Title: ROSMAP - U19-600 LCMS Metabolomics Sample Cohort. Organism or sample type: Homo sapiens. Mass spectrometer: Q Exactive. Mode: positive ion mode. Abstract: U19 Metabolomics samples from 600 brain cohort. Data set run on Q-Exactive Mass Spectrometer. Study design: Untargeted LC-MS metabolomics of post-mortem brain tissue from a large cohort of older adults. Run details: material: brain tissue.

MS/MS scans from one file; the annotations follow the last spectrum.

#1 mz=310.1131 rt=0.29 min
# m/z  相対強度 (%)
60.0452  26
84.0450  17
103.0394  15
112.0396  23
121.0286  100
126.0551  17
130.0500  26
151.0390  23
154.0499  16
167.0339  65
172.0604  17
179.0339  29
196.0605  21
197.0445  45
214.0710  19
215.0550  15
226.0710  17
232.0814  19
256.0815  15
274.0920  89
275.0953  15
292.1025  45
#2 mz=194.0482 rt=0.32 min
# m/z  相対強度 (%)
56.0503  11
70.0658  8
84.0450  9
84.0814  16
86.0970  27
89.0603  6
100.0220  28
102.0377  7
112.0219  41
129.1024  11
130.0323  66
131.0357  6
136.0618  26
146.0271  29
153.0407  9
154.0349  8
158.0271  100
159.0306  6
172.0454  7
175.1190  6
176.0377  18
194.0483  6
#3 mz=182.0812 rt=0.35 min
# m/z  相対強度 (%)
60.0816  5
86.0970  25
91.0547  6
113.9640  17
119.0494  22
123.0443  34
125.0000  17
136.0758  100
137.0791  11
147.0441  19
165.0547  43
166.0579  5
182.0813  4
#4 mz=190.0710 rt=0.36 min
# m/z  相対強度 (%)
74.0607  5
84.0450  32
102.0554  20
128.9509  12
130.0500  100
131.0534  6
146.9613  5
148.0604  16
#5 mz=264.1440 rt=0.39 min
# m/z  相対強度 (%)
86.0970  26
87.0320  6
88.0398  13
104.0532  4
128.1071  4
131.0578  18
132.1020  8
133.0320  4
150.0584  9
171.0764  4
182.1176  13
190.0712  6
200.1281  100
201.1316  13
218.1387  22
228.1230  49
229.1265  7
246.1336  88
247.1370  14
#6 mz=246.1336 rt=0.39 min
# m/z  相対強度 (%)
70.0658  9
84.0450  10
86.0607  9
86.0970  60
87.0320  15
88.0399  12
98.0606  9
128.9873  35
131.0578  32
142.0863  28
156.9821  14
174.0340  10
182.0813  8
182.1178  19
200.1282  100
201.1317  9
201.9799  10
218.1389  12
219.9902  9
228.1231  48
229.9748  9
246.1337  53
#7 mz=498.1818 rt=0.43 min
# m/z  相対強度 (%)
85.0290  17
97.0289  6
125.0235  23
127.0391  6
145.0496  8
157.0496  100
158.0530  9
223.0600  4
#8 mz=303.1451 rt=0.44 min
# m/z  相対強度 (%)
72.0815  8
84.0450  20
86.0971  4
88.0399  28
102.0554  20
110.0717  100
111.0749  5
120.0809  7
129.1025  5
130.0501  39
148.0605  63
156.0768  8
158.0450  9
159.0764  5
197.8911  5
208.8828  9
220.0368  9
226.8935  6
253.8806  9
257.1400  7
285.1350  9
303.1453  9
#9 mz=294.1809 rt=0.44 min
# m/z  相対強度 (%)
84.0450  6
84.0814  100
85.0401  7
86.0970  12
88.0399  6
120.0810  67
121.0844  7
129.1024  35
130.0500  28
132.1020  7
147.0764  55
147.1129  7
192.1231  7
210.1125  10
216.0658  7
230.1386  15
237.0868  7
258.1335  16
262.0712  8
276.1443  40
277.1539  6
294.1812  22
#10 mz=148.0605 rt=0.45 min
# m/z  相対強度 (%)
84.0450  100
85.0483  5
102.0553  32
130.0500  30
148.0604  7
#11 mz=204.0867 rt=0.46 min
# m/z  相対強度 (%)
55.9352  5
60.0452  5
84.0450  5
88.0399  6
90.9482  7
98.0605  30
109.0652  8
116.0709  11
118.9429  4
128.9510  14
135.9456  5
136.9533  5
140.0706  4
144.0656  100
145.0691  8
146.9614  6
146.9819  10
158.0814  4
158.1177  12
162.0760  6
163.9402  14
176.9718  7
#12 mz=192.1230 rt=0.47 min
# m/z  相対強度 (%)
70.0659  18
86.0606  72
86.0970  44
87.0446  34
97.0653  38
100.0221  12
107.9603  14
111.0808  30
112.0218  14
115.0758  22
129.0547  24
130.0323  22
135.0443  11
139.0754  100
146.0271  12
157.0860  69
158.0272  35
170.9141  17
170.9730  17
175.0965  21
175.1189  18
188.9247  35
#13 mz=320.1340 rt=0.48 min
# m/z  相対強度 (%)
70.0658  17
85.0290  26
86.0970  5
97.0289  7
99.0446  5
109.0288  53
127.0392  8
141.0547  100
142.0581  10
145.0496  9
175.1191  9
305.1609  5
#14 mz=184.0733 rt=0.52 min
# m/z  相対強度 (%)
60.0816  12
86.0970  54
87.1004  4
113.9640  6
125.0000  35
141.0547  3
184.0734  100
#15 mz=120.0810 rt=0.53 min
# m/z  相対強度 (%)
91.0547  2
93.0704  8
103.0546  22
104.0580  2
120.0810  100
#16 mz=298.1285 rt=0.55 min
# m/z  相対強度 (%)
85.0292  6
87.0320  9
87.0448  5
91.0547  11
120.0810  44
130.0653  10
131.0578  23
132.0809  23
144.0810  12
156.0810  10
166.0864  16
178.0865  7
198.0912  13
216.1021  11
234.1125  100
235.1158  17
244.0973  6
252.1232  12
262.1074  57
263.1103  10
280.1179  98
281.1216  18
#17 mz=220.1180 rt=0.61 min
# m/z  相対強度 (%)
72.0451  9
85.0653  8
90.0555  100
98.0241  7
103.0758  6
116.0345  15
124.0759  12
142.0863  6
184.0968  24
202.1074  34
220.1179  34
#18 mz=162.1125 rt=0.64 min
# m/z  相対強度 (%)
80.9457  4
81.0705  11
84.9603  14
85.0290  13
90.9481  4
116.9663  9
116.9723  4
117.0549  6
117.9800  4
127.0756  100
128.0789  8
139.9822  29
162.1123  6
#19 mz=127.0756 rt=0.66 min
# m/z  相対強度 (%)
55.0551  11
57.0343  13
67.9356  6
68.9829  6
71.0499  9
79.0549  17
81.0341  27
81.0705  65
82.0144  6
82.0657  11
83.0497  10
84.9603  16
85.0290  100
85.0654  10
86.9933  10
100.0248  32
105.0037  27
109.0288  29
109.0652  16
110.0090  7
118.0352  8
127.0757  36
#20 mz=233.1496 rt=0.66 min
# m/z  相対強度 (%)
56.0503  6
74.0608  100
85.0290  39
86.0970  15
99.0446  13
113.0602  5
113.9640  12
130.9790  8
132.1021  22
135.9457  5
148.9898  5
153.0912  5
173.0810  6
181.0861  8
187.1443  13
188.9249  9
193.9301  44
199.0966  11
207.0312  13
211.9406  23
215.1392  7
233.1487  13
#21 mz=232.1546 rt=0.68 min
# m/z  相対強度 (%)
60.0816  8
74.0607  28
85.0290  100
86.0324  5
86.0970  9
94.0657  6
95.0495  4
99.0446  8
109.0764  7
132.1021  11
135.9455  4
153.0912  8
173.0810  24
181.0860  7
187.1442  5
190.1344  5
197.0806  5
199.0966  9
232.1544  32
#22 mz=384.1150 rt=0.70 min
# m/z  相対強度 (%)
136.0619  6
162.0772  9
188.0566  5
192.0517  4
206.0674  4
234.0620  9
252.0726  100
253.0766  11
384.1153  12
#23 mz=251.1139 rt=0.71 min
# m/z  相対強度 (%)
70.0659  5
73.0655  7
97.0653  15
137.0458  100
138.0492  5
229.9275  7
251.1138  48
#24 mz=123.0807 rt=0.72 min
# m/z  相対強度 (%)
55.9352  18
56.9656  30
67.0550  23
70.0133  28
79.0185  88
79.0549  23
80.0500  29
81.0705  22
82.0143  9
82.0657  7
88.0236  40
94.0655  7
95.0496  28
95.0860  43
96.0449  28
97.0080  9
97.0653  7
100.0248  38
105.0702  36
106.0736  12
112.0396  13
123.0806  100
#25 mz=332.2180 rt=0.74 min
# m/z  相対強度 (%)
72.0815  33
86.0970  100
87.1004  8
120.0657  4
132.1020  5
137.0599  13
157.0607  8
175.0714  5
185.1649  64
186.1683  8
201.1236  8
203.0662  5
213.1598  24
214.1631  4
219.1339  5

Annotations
1 (310.1131): Neutral formula C11H19NO9 ([M+H]+); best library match N-acetylneuraminate, SMILES CC(O)=NC1C(O)CC(O)(C(=O)O)OC1C(O)C(O)CO. Could also be Aceneuramic acid (CC(=O)NC(C(O)CC(=O)C(=O)O)C(O)C(O)C(O)CO).
Peak formulas, by exact mass: m/z 292.1025 C11H18NO8+ (loss of H2O); m/z 274.0920 C11H16NO7+ (loss of 2 H2O); m/z 256.0815 C11H14NO6+ (loss of 3 H2O); m/z 232.0814 C9H14NO6+ (loss of C2H6O3); m/z 226.0710 C10H12NO5+ (loss of CH8O4); m/z 215.0550 C9H11O6+ (loss of C2H9NO3); m/z 214.0710 C9H12NO5+ (loss of C2H8O4); m/z 197.0445 C9H9O5+; m/z 196.0605 C9H10NO4+; m/z 179.0339 C9H7O4+; m/z 172.0604 C7H10NO4+; m/z 167.0339 C8H7O4+; m/z 154.0499 C7H8NO3+; m/z 151.0390 C8H7O3+; m/z 130.0500 C5H8NO3+; m/z 126.0551 C6H8NO2+; m/z 121.0286 C7H5O2+; m/z 112.0396 C5H6NO2+; m/z 103.0394 C4H7O3+; m/z 84.0450 C4H6NO+; m/z 60.0452 C2H6NO+
2 (194.0482): Ion C6H12NO4S+, likely [M+H]+ of C6H11NO4S; structure open. Class: Carboxylic acids and derivatives.
Peak formulas, by exact mass: m/z 194.0483 precursor; m/z 176.0377 C6H10NO3S+ (loss of H2O); m/z 158.0271 C6H8NO2S+ (loss of 2 H2O); m/z 146.0271 C5H8NO2S+ (loss of CH4O2); m/z 130.0323 C5H8NOS+ (loss of CH2O2 + H2O); m/z 112.0219 C5H6NS+ (loss of CH6O4); m/z 102.0377 C4H8NS+ (loss of C2H4O4); m/z 100.0220 C4H6NS+ (loss of C2H6O4); m/z 89.0603 C4H9O2+; m/z 86.0970 C5H12N+; m/z 84.0814 C5H10N+; m/z 84.0450 C4H6NO+; m/z 70.0658 C4H8N+; m/z 56.0503 C3H6N+
Possible structures for C6H11NO4S [M+H]+ (probability): 2-(1,2-dihydroxyethyl)-1,3-thiazolidine-4-carboxylic acid, O=C(O)C1CSC(C(O)CO)N1, p=0.10; not listed, p=0.90
3 (182.0812): Formula C9H11NO3, ion [M+H]+. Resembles Tyrosine (NC(Cc1ccc(O)cc1)C(=O)O) but not peak for peak; possibly an isomer.
Peak formulas, by exact mass: m/z 182.0813 precursor; m/z 165.0547 C9H9O3+ (loss of NH3); m/z 147.0441 C9H7O2+ (loss of H2O + NH3); m/z 136.0758 C8H10NO+ (loss of CH2O2); m/z 123.0443 C7H7O2+ (loss of C2H5NO); m/z 119.0494 C8H7O+ (loss of CH5NO2); m/z 91.0547 C7H7+ (loss of C2H5NO3)
4 (190.0710): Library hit: N-acetyl-dl-glutamic acid; C7H11NO5; [M+H]+; CC(=O)NC(CCC(=O)O)C(=O)O.
Peak formulas, by exact mass: m/z 148.0604 C5H10NO4+ (loss of C2H2O); m/z 130.0500 C5H8NO3+ (piece *CC(NC(C)=O)C(=O)O); m/z 102.0554 C4H8NO2+ (loss of C3H4O3); m/z 84.0450 C4H6NO+
5 (264.1440): Level 3: related to the [M+H]+ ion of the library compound, CC(C)CC(NC(C=O)C(O)C(O)C(O)CO)C(=O)O, with -CH2O (-30.0106 Da). Ion C11H22NO6+, neutral C11H21NO6. The scaffold is a hypothesis.
Peak formulas, by exact mass: m/z 246.1336 C11H20NO5+ (loss of H2O); m/z 228.1230 C11H18NO4+ (loss of 2 H2O); m/z 218.1387 C10H20NO4+ (loss of CH2O2); m/z 200.1281 C10H18NO3+ (loss of CH2O2 + H2O); m/z 190.0712 C7H12NO5+ (loss of C4H10O); m/z 182.1176 C10H16NO2+ (loss of CH6O4); m/z 132.1020 C6H14NO2+; m/z 128.1071 C7H14NO+; m/z 88.0398 C3H6NO2+; m/z 86.0970 C5H12N+
6 (246.1336): Composition C11H20NO5+; not identified further. Class: Carboxylic acids and derivatives.
Peak formulas, by exact mass: m/z 246.1337 precursor; m/z 228.1231 C11H18NO4+ (loss of H2O); m/z 218.1389 C10H20NO4+ (loss of CO); m/z 200.1282 C10H18NO3+ (loss of CH2O2); m/z 182.1178 C10H16NO2+ (loss of CH2O2 + H2O); m/z 182.0813 C9H12NO3+ (loss of C2H8O2); m/z 142.0863 C7H12NO2+; m/z 98.0606 C5H8NO+; m/z 88.0399 C3H6NO2+; m/z 86.0970 C5H12N+; m/z 86.0607 C4H8NO+; m/z 84.0450 C4H6NO+; m/z 70.0658 C4H8N+
7 (498.1818): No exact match. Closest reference: Orcinol gentiobioside, Cc1cc(O)cc(OC2OC(COC3OC(CO)C(O)C(O)C3O)C(O)C(O)C2O)c1 ([M+NH4]+ 466.1919), shifted by +31.9898 (+O2). So [M+NH4]+ of C19H28O14. The link is tentative.
Peak formulas, by exact mass: m/z 223.0600 C11H11O5+; m/z 157.0496 C7H9O4+; m/z 145.0496 C6H9O4+; m/z 127.0391 C6H7O3+; m/z 97.0289 C5H5O2+; m/z 85.0290 C4H5O2+
8 (303.1451): Ion C15H19N4O3+, likely [M+H]+ of C15H18N4O3; structure open. Class: Carboxylic acids and derivatives.
Peak formulas, by exact mass: m/z 303.1453 precursor; m/z 285.1350 C15H17N4O2+ (loss of H2O); m/z 257.1400 C14H17N4O+ (loss of CH2O2); m/z 159.0764 C6H11N2O3+; m/z 156.0768 C6H10N3O2+; m/z 130.0501 C5H8NO3+; m/z 129.1025 C6H13N2O+; m/z 120.0809 C8H10N+; m/z 110.0717 C5H8N3+; m/z 102.0554 C4H8NO2+; m/z 88.0399 C3H6NO2+; m/z 86.0971 C5H12N+; m/z 84.0450 C4H6NO+; m/z 72.0815 C4H10N+
Possible structures for C15H18N4O3 [M+H]+ (probability): Histidinyl-Phenylalanine, NC(Cc1cnc[nH]1)C(=O)NC(Cc1ccccc1)C(=O)O, p=0.32; Phe-his, NC(Cc1ccccc1)C(=O)NC(Cc1cnc[nH]1)C(=O)O, p=0.04; not listed, p=0.64
9 (294.1809): Ion C15H24N3O3+, likely [M+H]+ of C15H23N3O3; structure open. Class: Carboxylic acids and derivatives. Confidence 0.95.
Peak formulas, by exact mass: m/z 294.1812 precursor; m/z 210.1125 C11H16NO3+ (loss of C4H8N2); m/z 147.1129 C6H15N2O2+; m/z 147.0764 C5H11N2O3+; m/z 132.1020 C6H14NO2+; m/z 130.0500 C5H8NO3+; m/z 129.1024 C6H13N2O+; m/z 120.0810 C8H10N+; m/z 88.0399 C3H6NO2+; m/z 86.0970 C5H12N+; m/z 85.0401 C3H5N2O+; m/z 84.0814 C5H10N+; m/z 84.0450 C4H6NO+
Possible structures for C15H23N3O3 [M+H]+ (probability): Lysylphenylalanine, NCCCCC(N)C(=O)NC(Cc1ccccc1)C(=O)O, p=0.47; phenylalanyllysine, NCCCCC(NC(=O)C(N)Cc1ccccc1)C(=O)O, p=0.11; not listed, p=0.42
10 (148.0605): [M+H]+, C5H9NO4, NC(CCC(=O)O)C(=O)O, glutamic acid [level 2].
Peak formulas, by exact mass: m/z 148.0604 precursor; m/z 130.0500 C5H8NO3+ (loss of H2O); m/z 102.0553 C4H8NO2+ (loss of CH2O2); m/z 84.0450 C4H6NO+ (loss of CH2O2 + H2O)
11 (204.0867): Ion C8H14NO5+, likely [M+H]+ of C8H13NO5; structure open. Confidence 0.94.
Peak formulas, by exact mass: m/z 162.0760 C6H12NO4+ (loss of C2H2O); m/z 158.0814 C7H12NO3+ (loss of CH2O2); m/z 144.0656 C6H10NO3+ (loss of C2H4O2); m/z 140.0706 C7H10NO2+ (loss of CH2O2 + H2O); m/z 116.0709 C5H10NO2+ (loss of C3H4O3); m/z 109.0652 C7H9O+ (loss of CH5NO4); m/z 98.0605 C5H8NO+; m/z 88.0399 C3H6NO2+; m/z 84.0450 C4H6NO+; m/z 60.0452 C2H6NO+
Possible structures for C8H13NO5 [M+H]+ (probability): N2-Acetyl-aminoadipate, CC(=O)NC(CCCC(=O)O)C(=O)O, p=0.31; not listed, p=0.69
12 (192.1230): Composition C8H18NO4+; not identified further.
Peak formulas, by exact mass: m/z 175.0965 C8H15O4+ (loss of NH3); m/z 157.0860 C8H13O3+ (loss of H2O + NH3); m/z 139.0754 C8H11O2+ (loss of 2 H2O + NH3); m/z 129.0547 C6H9O3+ (loss of C2H9NO); m/z 115.0758 C6H11O2+ (loss of C2H7NO2); m/z 111.0808 C7H11O+ (loss of CH7NO3); m/z 97.0653 C6H9O+ (loss of C2H9NO3); m/z 87.0446 C4H7O2+
13 (320.1340): Ion C13H22NO8+, likely [M+NH4]+ of C13H18O8; structure open. Confidence 0.96.
Peak formulas, by exact mass: m/z 145.0496 C6H9O4+; m/z 141.0547 C7H9O3+; m/z 127.0392 C6H7O3+; m/z 109.0288 C6H5O2+; m/z 99.0446 C5H7O2+; m/z 97.0289 C5H5O2+; m/z 85.0290 C4H5O2+
Possible structures for C13H18O8 [M+NH4]+ (probability): Methoxybenzenediol + O-Hex, COc1cc(O)ccc1OC1OC(CO)C(O)C(O)C1O, p=0.26; COc1cc(O)cc(OC2OC(CO)C(O)C(O)C2O)c1, p=0.13; Tachioside, COc1cc(OC2OC(CO)C(O)C(O)C2O)ccc1O, p=0.12; COc1ccc(O)c(OC2OC(CO)C(O)C(O)C2O)c1, p=0.07; COc1c(O)cccc1OC1OC(CO)C(O)C(O)C1O, p=0.06; not listed, p=0.36
14 (184.0733): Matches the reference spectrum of Phosphocholine. Formula C5H15NO4P, ion [M]+, structure C[N+](C)(C)CCOP(=O)(O)O.
Peak formulas, by exact mass: m/z 184.0734 precursor; m/z 125.0000 C2H6O4P+ (loss of C3H9N); m/z 86.0970 C5H12N+ (loss of H3PO4); m/z 60.0816 C3H10N+ protonated trimethylamine
15 (120.0810): Composition C8H10N+; not identified further. May be an in-source fragment.
Peak formulas, by exact mass: m/z 120.0810 precursor; m/z 103.0546 C8H7+ (loss of NH3); m/z 93.0704 C7H9+ (loss of HCN); m/z 91.0547 C7H7+ (loss of CH3N)
16 (298.1285): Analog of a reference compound (O=CC(NC(Cc1ccccc1)C(=O)O)C(O)C(O)C(O)CO); mass difference -30.0106, -CH2O. Ion C14H20NO6+, neutral C14H19NO6. The formula is firmer than the structure.
Peak formulas, by exact mass: m/z 280.1179 C14H18NO5+ (loss of H2O); m/z 262.1074 C14H16NO4+ (loss of 2 H2O); m/z 252.1232 C13H18NO4+ (loss of CH2O2); m/z 244.0973 C14H14NO3+ (loss of 3 H2O); m/z 234.1125 C13H16NO3+ (loss of CH2O2 + H2O); m/z 216.1021 C13H14NO2+ (loss of CH6O4); m/z 198.0912 C13H12NO+; m/z 178.0865 C10H12NO2+; m/z 166.0864 C9H12NO2+; m/z 156.0810 C11H10N+; m/z 144.0810 C10H10N+; m/z 132.0809 C9H10N+; m/z 130.0653 C9H8N+; m/z 120.0810 C8H10N+; m/z 91.0547 C7H7+; m/z 87.0448 C4H7O2+; m/z 85.0292 C4H5O2+
17 (220.1180): Putatively pantothenic acid (C9H17NO5, [M+H]+): CC(C)(CO)C(O)C(=O)NCCC(=O)O.
Peak formulas, by exact mass: m/z 220.1179 precursor; m/z 202.1074 C9H16NO4+ (loss of H2O); m/z 184.0968 C9H14NO3+ (loss of 2 H2O); m/z 142.0863 C7H12NO2+ (loss of C2H6O3); m/z 124.0759 C7H10NO+ (loss of C2H8O4); m/z 116.0345 C4H6NO3+ (piece *C(=O)NCCC(=O)O); m/z 103.0758 C5H11O2+ (piece *C(O)C(C)(C)CO); m/z 98.0241 C4H4NO2+; m/z 90.0555 C3H8NO2+; m/z 85.0653 C5H9O+; m/z 72.0451 C3H6NO+
18 (162.1125): Ion C7H16NO3+, likely [M+NH4]+ of C7H12O3; structure open.
Peak formulas, by exact mass: m/z 162.1123 precursor; m/z 127.0756 C7H11O2+ (loss of H2O + NH3); m/z 117.0549 C5H9O3+ (loss of C2H7N); m/z 85.0290 C4H5O2+ (loss of C3H11NO); m/z 81.0705 C6H9+ (loss of CH7NO3)
Possible structures for C7H12O3 [M+NH4]+ (probability): 3-Butyrl propionic acid, CCCC(=O)CCC(=O)O, p=0.14; not listed, p=0.86
19 (127.0756): Composition C7H11O2+; not identified further.
Peak formulas, by exact mass: m/z 127.0757 precursor; m/z 109.0652 C7H9O+ (loss of H2O); m/z 85.0654 C5H9O+ (loss of C2H2O); m/z 85.0290 C4H5O2+ (loss of C3H6); m/z 83.0497 C5H7O+ (loss of C2H4O); m/z 81.0705 C6H9+ (loss of CH2O2); m/z 81.0341 C5H5O+ (loss of C2H6O); m/z 79.0549 C6H7+ (loss of CH4O2); m/z 71.0499 C4H7O+ (loss of C3H4O); m/z 57.0343 C3H5O+ (loss of C4H6O); m/z 55.0551 C4H7+ (loss of C3H4O2)
20 (233.1496): Ion C10H21N2O4+, likely [M+H]+ of C10H20N2O4; structure open.
Peak formulas, by exact mass: m/z 233.1487 precursor; m/z 215.1392 C10H19N2O3+ (loss of H2O); m/z 187.1443 C9H19N2O2+ (loss of CH2O2); m/z 173.0810 C8H13O4+ (loss of C2H8N2); m/z 153.0912 C9H13O2+ (loss of CH8N2O2); m/z 132.1021 C6H14NO2+; m/z 113.0602 C6H9O2+; m/z 99.0446 C5H7O2+; m/z 86.0970 C5H12N+; m/z 85.0290 C4H5O2+; m/z 74.0608 C3H8NO+; m/z 56.0503 C3H6N+
Possible structures for C10H20N2O4 [M+H]+ (probability): Threonylleucine, CC(C)CC(NC(=O)C(N)C(C)O)C(=O)O, p=0.18; Thr-Ile, CCC(C)C(NC(=O)C(N)C(C)O)C(=O)O, p=0.05; not listed, p=0.77
21 (232.1546): [M+H]+ of CAR 4:0, C11H21NO4 (rule-based lipid annotation).
Peak formulas, by exact mass: m/z 232.1544 precursor; m/z 173.0810 C8H13O4+ (loss of C3H9N); m/z 153.0912 C9H13O2+ (loss of C2H9NO2); m/z 132.1021 C6H14NO2+; m/z 99.0446 C5H7O2+; m/z 95.0495 C6H7O+; m/z 94.0657 C6H8N+; m/z 86.0970 C5H12N+; m/z 85.0290 C4H5O2+; m/z 74.0607 C3H8NO+; m/z 60.0816 C3H10N+
22 (384.1150): C14H17N5O8, seen as [M+H]+. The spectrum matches S-N6-succinyladenosine, C1(O)C(O)C(CO)OC1n1cnc2c(NC(CC(=O)O)C(=O)O)ncnc21 (MSI level 2).
Peak formulas, by exact mass: m/z 384.1153 precursor; m/z 136.0619 C5H6N5+ protonated adenine
23 (251.1139): Ion C11H15N4O3+, likely [M+H]+ of C11H14N4O3; structure open. Confidence 0.94.
Peak formulas, by exact mass: m/z 251.1138 precursor; m/z 137.0458 C5H5N4O+; m/z 97.0653 C6H9O+; m/z 73.0655 C4H9O+; m/z 70.0659 C4H8N+
Possible structures for C11H14N4O3 [M+H]+ (probability): O=C(O)CCCCCn1cnc2c(=O)[nH]cnc21 (in silico), p=0.18; Aristeromycin M, CC1CC(n2cnc3c(=O)[nH]cnc32)C(O)C1O, p=0.06; not listed, p=0.76
24 (123.0807): Ion C8H11O+, likely [M+H]+ of C8H10O; structure open.
Peak formulas, by exact mass: m/z 123.0806 precursor; m/z 105.0702 C8H9+ (loss of H2O); m/z 97.0653 C6H9O+ (loss of C2H2); m/z 95.0860 C7H11+ (loss of CO); m/z 95.0496 C6H7O+ (loss of C2H4); m/z 81.0705 C6H9+ (loss of C2H2O); m/z 79.0549 C6H7+ (loss of C2H4O); m/z 79.0185 C5H3O+ (loss of C3H8); m/z 67.0550 C5H7+ (loss of C3H4O)
25 (332.2180): Ion C15H30N3O5+, likely [M+H]+ of C15H29N3O5; structure open. Confidence 0.97.
Peak formulas, by exact mass: m/z 219.1339 C9H19N2O4+; m/z 213.1598 C11H21N2O2+; m/z 203.0662 C7H11N2O5+; m/z 201.1236 C9H17N2O3+; m/z 185.1649 C10H21N2O+; m/z 175.0714 C6H11N2O4+; m/z 157.0607 C6H9N2O3+; m/z 137.0599 C8H9O2+; m/z 132.1020 C6H14NO2+; m/z 120.0657 C4H10NO3+; m/z 86.0970 C5H12N+; m/z 72.0815 C4H10N+
Possible structures for C15H29N3O5 [M+H]+ (probability): Leu-Val-Thr, CC(C)CC(N)C(=O)NC(C(=O)NC(C(=O)O)C(C)O)C(C)C, p=0.09; Ile-Val-Thr, CCC(C)C(N)C(=O)NC(C(=O)NC(C(=O)O)C(C)O)C(C)C, p=0.03; not listed, p=0.88
